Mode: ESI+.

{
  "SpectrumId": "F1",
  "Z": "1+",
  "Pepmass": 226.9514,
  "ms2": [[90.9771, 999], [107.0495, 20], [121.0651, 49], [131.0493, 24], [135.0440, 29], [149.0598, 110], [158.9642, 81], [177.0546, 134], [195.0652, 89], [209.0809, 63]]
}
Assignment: No confident match or formula. It comes off at 7.0 min.

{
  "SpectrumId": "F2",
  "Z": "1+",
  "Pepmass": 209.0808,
  "ms2": [[84.9602, 102], [93.0703, 60, "C7H9+ (loss of C4H4O4)"], [107.0494, 53, "C7H7O+ (loss of C4H6O3)"], [121.0650, 245, "C8H9O+ (loss of C3H4O3)"], [131.0492, 227, "C9H7O+ (loss of C2H6O3)"], [133.0648, 48, "C9H9O+ (loss of C2H4O3)"], [134.0363, 53], [135.0440, 200, "C8H7O2+ (loss of C3H6O2)"], [149.0597, 828, "C9H9O2+ (loss of C2H4O2)"], [159.0440, 121, "C10H7O2+ (loss of CH6O2)"], [177.0545, 999, "C10H9O3+ (loss of CH4O)"], [191.0701, 93, "C11H11O3+ (loss of H2O)"], [195.0651, 508, "C10H11O4+ (loss of CH2)"], [209.0807, 241, "C11H13O4+ precursor"]]
}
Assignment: Ion formula C11H13O4+; adduct and structure open. Estimated probability 1.00. It comes off at 7.1 min.

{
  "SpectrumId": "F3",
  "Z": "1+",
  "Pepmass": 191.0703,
  "ms2": [[77.0391, 22, "C6H5+ (loss of C5H6O3)"], [79.0548, 29, "C6H7+ (loss of C5H4O3)"], [91.0547, 29, "C7H7+ (loss of C4H4O3)"], [95.0496, 38, "C6H7O+ (loss of C5H4O2)"], [103.0546, 64, "C8H7+ (loss of C3H4O3)"], [119.0857, 70, "C9H11+ (loss of C2O3)"], [131.0492, 194, "C9H7O+ (loss of C2H4O2)"], [132.0571, 31], [135.0804, 23, "C9H11O+ (loss of C2O2)"], [149.0599, 26, "C9H9O2+ (loss of C2H2O)"], [159.0440, 999, "C10H7O2+ (loss of CH4O)"], [191.0702, 736, "C11H11O3+ precursor"]]
}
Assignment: Level 3: related to the [M+H-H2O]+ ion of Sinapyl alcohol, COc1cc(C=CCO)cc(OC)c1O, with -H2 (-2.0157 Da). Ion formula C11H11O3+. Treat the relationship as a lead only. It comes off at 7.1 min.

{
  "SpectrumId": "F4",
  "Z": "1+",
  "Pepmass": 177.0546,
  "ms2": [[77.0392, 22], [79.0548, 34], [91.0547, 161, "C7H7+ (loss of C3H2O3)"], [93.0704, 461, "C7H9+ (loss of C3O3)"], [95.0496, 78, "C6H7O+ (loss of C4H2O2)"], [103.0546, 51, "C8H7+ (loss of C2H2O3)"], [105.0703, 77, "C8H9+ (loss of C2O3)"], [107.0494, 26], [121.0650, 304, "C8H9O+ (loss of C2O2)"], [131.0492, 101, "C9H7O+ (loss of CH2O2)"], [135.0441, 26], [149.0597, 999, "C9H9O2+ (loss of CO)"], [159.0445, 47, "C10H7O2+ (loss of H2O)"], [177.0545, 462, "C10H9O3+ precursor"]]
}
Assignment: Ion formula C10H9O3+; adduct and structure open. Estimated probability 1.00. It comes off at 7.1 min.

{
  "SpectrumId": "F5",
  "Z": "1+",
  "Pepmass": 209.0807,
  "ms2": [[84.9602, 105], [93.0703, 54, "C7H9+ (loss of C4H4O4)"], [107.0494, 62, "C7H7O+ (loss of C4H6O3)"], [121.0649, 254, "C8H9O+ (loss of C3H4O3)"], [131.0491, 230, "C9H7O+ (loss of C2H6O3)"], [133.0648, 45, "C9H9O+ (loss of C2H4O3)"], [134.0362, 52], [135.0440, 208, "C8H7O2+ (loss of C3H6O2)"], [149.0596, 859, "C9H9O2+ (loss of C2H4O2)"], [159.0439, 131, "C10H7O2+ (loss of CH6O2)"], [177.0545, 999, "C10H9O3+ (loss of CH4O)"], [191.0701, 99, "C11H11O3+ (loss of H2O)"], [195.0650, 531, "C10H11O4+ (loss of CH2)"], [209.0807, 243, "C11H13O4+ precursor"]]
}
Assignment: Ion formula C11H13O4+; adduct and structure open. Estimated probability 1.00. It comes off at 7.1 min.

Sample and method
Organism: Stachytarpheta cayennensis
Instrument: Q Exactive
Method: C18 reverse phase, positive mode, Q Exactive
Material: plant
Extract: methanol-water (4:1)
Latitude and longitude as deposited: 21.63 N, 158.04 W
Study: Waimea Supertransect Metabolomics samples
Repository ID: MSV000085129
